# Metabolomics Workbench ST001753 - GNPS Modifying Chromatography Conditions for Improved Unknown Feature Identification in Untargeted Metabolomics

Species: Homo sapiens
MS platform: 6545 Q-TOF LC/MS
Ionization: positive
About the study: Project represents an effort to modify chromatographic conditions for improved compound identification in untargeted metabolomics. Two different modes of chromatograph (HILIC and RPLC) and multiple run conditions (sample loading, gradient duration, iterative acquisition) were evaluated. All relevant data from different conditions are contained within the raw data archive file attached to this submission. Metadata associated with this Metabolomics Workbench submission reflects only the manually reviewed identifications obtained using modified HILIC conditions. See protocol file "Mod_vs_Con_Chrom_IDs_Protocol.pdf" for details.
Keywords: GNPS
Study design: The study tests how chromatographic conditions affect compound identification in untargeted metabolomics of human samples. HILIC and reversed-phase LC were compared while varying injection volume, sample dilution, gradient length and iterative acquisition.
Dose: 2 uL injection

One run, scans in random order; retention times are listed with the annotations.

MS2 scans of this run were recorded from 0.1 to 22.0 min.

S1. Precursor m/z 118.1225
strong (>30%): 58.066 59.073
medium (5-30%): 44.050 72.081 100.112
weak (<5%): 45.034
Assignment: Assigned ions: 100.112 C6H14N+, 72.081 C4H10N+, 58.066 C3H8N+, 44.050 C2H6N+. Ion formula C6H16NO+; adduct and structure open. Confidence 1.00. Observed at 10.1 min.

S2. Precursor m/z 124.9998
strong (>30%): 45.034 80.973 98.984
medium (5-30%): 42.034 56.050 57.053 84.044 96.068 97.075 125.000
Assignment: Ion formula C2H6O4P+; adduct and structure open. Possibly formed in the source. Confidence 0.97. Observed at 12.2 min.

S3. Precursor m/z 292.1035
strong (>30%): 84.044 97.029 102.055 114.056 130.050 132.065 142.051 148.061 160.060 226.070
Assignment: Fragments: 226.070 C10H12NO5+, 148.061 C5H10NO4+, 132.065 C5H10NO3+, 130.050 C5H8NO3+, 114.056 C5H8NO2+, 97.029 C5H5O2+. Ion formula C11H18NO8+; adduct and structure open. Likely class: Carboxylic acids and derivatives. Confidence 1.00. Observed at 13.3 min.

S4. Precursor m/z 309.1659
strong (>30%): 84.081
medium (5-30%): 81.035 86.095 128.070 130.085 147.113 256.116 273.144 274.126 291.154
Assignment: Fragments: 273.144 C12H21N2O5+, 130.085 C6H12NO2+, 84.081 C5H10N+. C12H25N2O7+; most likely C12H24N2O7 as [M+H]+. No structure assigned. Confidence 0.96. Observed at 14.0 min.
Chance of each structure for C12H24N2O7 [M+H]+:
fructosyl-lysine, NC(CCCCNCC(=O)C(O)C(O)C(O)CO)C(=O)O, p=0.27
NCCCCC(NCC1(O)OC(CO)C(O)C1O)C(=O)O, p=0.06
NC(CCCCNC1(CO)OC(CO)C(O)C1O)C(=O)O, p=0.04
NC(CCCCNCC1(O)OCC(O)C(O)C1O)C(=O)O, p=0.04
NCCCCC(NCC(=O)C(O)C(O)C(O)CO)C(=O)O, p=0.03
none of these, p=0.56

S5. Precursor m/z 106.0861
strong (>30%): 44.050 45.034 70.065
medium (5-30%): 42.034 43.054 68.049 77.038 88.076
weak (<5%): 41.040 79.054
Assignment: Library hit: Diethanolamine; C4H11NO2; [M+H]+; OCCNCCO. Observed at 6.9 min.

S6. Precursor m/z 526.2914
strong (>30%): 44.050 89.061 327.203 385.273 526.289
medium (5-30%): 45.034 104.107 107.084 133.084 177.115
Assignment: Peaks explained: 45.034 C2H5O+, 44.050 C2H6N+. [M+H]+ of LPE 22:6, C27H44NO7P (rule-based lipid annotation). Double-bond position and branching are not determined. Observed at 6.4 min.

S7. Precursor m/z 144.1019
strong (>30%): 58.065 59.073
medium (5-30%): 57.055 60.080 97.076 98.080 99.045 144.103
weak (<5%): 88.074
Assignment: Fragments: 99.045 C5H7O2+, 60.080 C3H10N+, 58.065 C3H8N+. Ion formula C7H14NO2+; adduct and structure open. Confidence 1.00. Observed at 9.8 min.
Chance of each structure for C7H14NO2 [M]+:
trimethyl-(2-oxooxolan-3-yl)azanium, C[N+](C)(C)C1CCOC1=O, p=0.15
4-(trimethylammonio)but-2-enoate, C[N+](C)(C)CC=CC(=O)O, p=0.07
none of these, p=0.78

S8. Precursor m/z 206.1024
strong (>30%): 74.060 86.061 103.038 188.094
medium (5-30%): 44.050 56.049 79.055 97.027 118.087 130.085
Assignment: Assigned ions: 103.038 C4H7O3+, 86.061 C4H8NO+, 74.060 C3H8NO+, 56.049 C3H6N+. Ion formula C8H16NO5+; adduct and structure open. Confidence 0.99. Observed at 11.0 min.

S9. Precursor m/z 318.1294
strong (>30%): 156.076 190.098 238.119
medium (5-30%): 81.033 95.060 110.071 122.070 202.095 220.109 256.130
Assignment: Main product ions: 238.119 C11H16N3O3+, 190.098 C10H12N3O+, 156.076 C6H10N3O2+. C12H20N3O7+; most likely C12H19N3O7 as [M+H]+. No structure assigned. Confidence 0.97. Observed at 13.5 min.
Chance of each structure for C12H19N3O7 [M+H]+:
<small>D</small>-Fructose-<small>L</small>-histidine, O=C(O)C(Cc1cnc[nH]1)NCC(=O)C(O)C(O)C(O)CO, p=0.20
N-(1-Deoxy-1-fructosyl)histidine, O=C(O)C(Cc1c[nH]cn1)NCC1(O)OC(CO)C(O)C1O, p=0.12
O=C(O)C(Cc1cnc[nH]1)NCC1(O)OCC(O)C(O)C1O, p=0.05
none of these, p=0.63

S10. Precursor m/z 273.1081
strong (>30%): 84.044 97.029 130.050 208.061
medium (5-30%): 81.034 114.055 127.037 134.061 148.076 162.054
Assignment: Main product ions: 208.061 C10H10NO4+, 130.050 C5H8NO3+, 97.029 C5H5O2+. Ion formula C11H17N2O6+; adduct and structure open. Likely class: Carboxylic acids and derivatives. Confidence 0.99. Observed at 12.9 min.

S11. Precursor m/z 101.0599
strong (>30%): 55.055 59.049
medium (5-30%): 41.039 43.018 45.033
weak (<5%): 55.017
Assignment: Fragment formulas: 59.049 C3H7O+, 55.055 C4H7+, 41.039 C3H5+. C5H9O2+; most likely C5H8O2 as [M+H]+. No structure assigned. Confidence 0.95. Observed at 6.7 min.
Chance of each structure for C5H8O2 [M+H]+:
5-valerolactone, O=C1CCCCO1, p=0.21
Gamma-Valerolactone, CC1CCC(=O)O1, p=0.05
none of these, p=0.74

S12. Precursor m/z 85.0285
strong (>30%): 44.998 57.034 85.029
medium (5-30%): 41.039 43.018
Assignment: Best ion formula, uncertain: C4H5O2+. Possibly formed in the source. Confidence 0.87. Observed at 8.0 min.

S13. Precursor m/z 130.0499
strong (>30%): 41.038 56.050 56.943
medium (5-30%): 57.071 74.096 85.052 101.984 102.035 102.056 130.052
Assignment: Ion formula C5H8NO3+; adduct and structure open. Possibly formed in the source. Confidence 0.98. Observed at 13.8 min.

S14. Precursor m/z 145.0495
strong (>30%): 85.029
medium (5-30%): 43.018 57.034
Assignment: Fragment formulas: 85.029 C4H5O2+, 57.034 C3H5O+, 43.018 C2H3O+. Ion formula C6H9O4+; adduct and structure open. Confidence 0.95. Observed at 8.0 min.

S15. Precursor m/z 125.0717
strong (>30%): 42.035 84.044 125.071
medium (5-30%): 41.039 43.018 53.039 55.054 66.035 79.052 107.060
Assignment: Assigned ions: 107.060 C6H7N2+, 84.044 C4H6NO+, 55.054 C4H7+, 42.035 C2H4N+. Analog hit: 2,3,5-Trimethylpyrazine | Cc1cnc(C)c(C)n1 | [M+H]+ | delta +1.9793 | +O -CH2. 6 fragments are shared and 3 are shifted. That gives C6H8N2O ([M+H]+). Treat the relationship as a lead only. Observed at 21.6 min.

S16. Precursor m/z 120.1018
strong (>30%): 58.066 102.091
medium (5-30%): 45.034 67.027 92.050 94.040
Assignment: Fragments: 102.091 C5H12NO+, 58.066 C3H8N+, 45.034 C2H5O+. C5H14NO2+; most likely C5H13NO2 as [M+H]+. No structure assigned. Confidence 0.95. Observed at 6.4 min.
Chance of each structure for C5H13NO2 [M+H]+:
Methyldiethanolamine, CN(CCO)CCO, p=0.31
1-[(2R)-2-aminopropoxy]ethanol, CC(N)COC(C)O, p=0.04
none of these, p=0.65

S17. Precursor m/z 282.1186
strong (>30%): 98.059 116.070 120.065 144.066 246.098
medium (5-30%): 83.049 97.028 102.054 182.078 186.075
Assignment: Assigned ions: 246.098 C10H16NO6+, 144.066 C6H10NO3+, 120.065 C4H10NO3+, 116.070 C5H10NO2+, 97.028 C5H5O2+, 83.049 C5H7O+. C10H20NO8+; most likely C10H19NO8 as [M+H]+. No structure assigned. Confidence 0.92. Observed at 12.4 min.
Chance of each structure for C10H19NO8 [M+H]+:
CC(O)C(NCC1(O)OCC(O)C(O)C1O)C(=O)O, p=0.09
CC(O)C(NCC(=O)C(O)C(O)C(O)CO)C(=O)O, p=0.06
CC(O)C(NC(C=O)C(O)C(O)C(O)CO)C(=O)O (in silico), p=0.06
N-(1-Deoxy-1-fructosyl)threonine, CC(O)C(NCC1(O)OC(CO)C(O)C1O)C(=O)O, p=0.04
none of these, p=0.75

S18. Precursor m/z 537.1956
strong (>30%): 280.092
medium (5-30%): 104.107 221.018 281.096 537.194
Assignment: Assigned ions: 280.092 C8H20NNaO6P+, 104.107 C5H14NO+. Ion formula C16H40N2NaO12P2+; adduct and structure open. Likely class: Glycerophospholipids. Confidence 0.97. Observed at 12.2 min.

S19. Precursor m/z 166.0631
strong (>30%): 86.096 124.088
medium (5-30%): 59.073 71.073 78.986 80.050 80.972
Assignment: Ion formula C5H13NO3P+; adduct and structure open. This ion alone may not settle the call. Confidence 0.92. Observed at 12.2 min.

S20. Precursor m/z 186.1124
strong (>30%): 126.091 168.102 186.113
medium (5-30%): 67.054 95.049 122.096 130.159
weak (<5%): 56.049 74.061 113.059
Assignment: Fragments: 168.102 C9H14NO2+, 126.091 C7H12NO+, 95.049 C6H7O+. Ion formula C9H16NO3+; adduct and structure open. Confidence 1.00. Observed at 8.2 min.

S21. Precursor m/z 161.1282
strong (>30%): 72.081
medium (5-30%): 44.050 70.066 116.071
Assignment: Main product ions: 116.071 C5H10NO2+, 72.081 C4H10N+, 70.066 C4H8N+, 44.050 C2H6N+. Ion formula C7H17N2O2+; adduct and structure open. Likely class: Carboxylic acids and derivatives. Confidence 1.00. Observed at 8.5 min.

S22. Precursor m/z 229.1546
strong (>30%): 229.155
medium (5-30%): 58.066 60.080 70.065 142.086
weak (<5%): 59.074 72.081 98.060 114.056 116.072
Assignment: Ion formula C11H21N2O3+; adduct and structure open. This ion alone may not settle the call. Confidence 0.97. Observed at 8.5 min.

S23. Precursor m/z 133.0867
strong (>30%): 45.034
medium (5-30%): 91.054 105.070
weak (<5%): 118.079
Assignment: Ion formula C6H13O3+; adduct and structure open. Possibly formed in the source. Confidence 0.98. Observed at 20.8 min.

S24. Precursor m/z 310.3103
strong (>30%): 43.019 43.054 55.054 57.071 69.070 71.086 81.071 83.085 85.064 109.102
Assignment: Fragments: 109.102 C8H13+, 83.085 C6H11+, 57.071 C4H9+. Ion formula C20H40NO+; adduct and structure open. Confidence 0.96. Observed at 20.3 min.

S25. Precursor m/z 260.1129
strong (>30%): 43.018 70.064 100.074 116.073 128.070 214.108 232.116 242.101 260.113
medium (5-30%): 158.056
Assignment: Ion formula C11H18NO6+; adduct and structure open. This ion alone may not settle the call. Confidence 0.97. Observed at 11.1 min.
